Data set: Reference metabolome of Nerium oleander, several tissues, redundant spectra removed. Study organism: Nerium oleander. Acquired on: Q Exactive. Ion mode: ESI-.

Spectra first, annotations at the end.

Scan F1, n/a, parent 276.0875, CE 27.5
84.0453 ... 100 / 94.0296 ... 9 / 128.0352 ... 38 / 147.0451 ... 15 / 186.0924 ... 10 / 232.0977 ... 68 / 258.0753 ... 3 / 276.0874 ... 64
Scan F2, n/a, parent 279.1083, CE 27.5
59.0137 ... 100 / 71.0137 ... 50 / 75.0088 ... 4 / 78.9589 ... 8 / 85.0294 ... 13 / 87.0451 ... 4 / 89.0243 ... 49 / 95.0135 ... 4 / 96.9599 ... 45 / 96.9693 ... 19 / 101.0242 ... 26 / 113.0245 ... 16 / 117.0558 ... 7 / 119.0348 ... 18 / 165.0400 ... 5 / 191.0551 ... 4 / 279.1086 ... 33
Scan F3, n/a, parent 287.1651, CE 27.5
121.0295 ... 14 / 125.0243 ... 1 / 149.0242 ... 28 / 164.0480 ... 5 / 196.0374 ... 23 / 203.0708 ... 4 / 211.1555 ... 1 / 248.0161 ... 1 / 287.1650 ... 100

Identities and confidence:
F1 (276.0875): Ion C14H14NO5-, likely [M-H]- of C14H15NO5; structure open. Confidence 0.99.
Peak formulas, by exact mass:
- 276.0874 = precursor
- 232.0977 = C13H14NO3- (loss of CO2)
- 186.0924 = C12H12NO- (loss of C2H2O4)
- 147.0451 = C9H7O2-
- 128.0352 = C5H6NO3-
- 94.0296 = C5H4NO-
- 84.0453 = C4H6NO-
Candidates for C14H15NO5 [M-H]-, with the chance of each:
- O=C(O)C1CCC(=O)N1C(Cc1ccccc1)C(=O)O (in silico), p=12%
- 2-[[(E)-3-phenylprop-2-enoyl]amino]pentanedioic acid, O=C(O)CCC(NC(=O)C=Cc1ccccc1)C(=O)O, p=9%
- O=C(O)C(Cc1ccccc1)NC(=O)C1CC1C(=O)O (in silico), p=7%
- not listed, p=72%
F2 (279.1083): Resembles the [M-H]- spectrum of 2-methylidene-4-[(2R,3R,4S,5S,6R)-3,4,5-trihydroxy-6-(hydroxymethyl)oxan-2-yl]oxybutanoic acid (C=C(CCOC1OC(CO)C(O)C(O)C1O)C(=O)O, m/z 277.0929); the precursor differs by +H2. Ion C11H19O8-, neutral C11H20O8. The link is tentative.
Peak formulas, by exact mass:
- 279.1086 = precursor
- 119.0348 = C4H7O4-
- 117.0558 = C5H9O3-
- 113.0245 = C5H5O3-
- 101.0242 = C4H5O3-
- 95.0135 = C5H3O2-
- 89.0243 = C3H5O3-
- 87.0451 = C4H7O2-
- 85.0294 = C4H5O2-
- 75.0088 = C2H3O3-
- 71.0137 = C3H3O2-
- 59.0137 = C2H3O2-
F3 (287.1651): Ion C18H23O3-, likely [M-H]- of C18H24O3; structure open. Confidence 0.98.
Peak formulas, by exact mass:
- 287.1650 = precursor
- 203.0708 = C12H11O3- (loss of C6H12)
- 164.0480 = C9H8O3-•
- 149.0242 = C8H5O3-
- 121.0295 = C7H5O2-
Candidates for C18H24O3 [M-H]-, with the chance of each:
- COC(=O)c1ccc(O)c(CC=C(C)CCC=C(C)C)c1 (in silico), p=12%
- not listed, p=88%
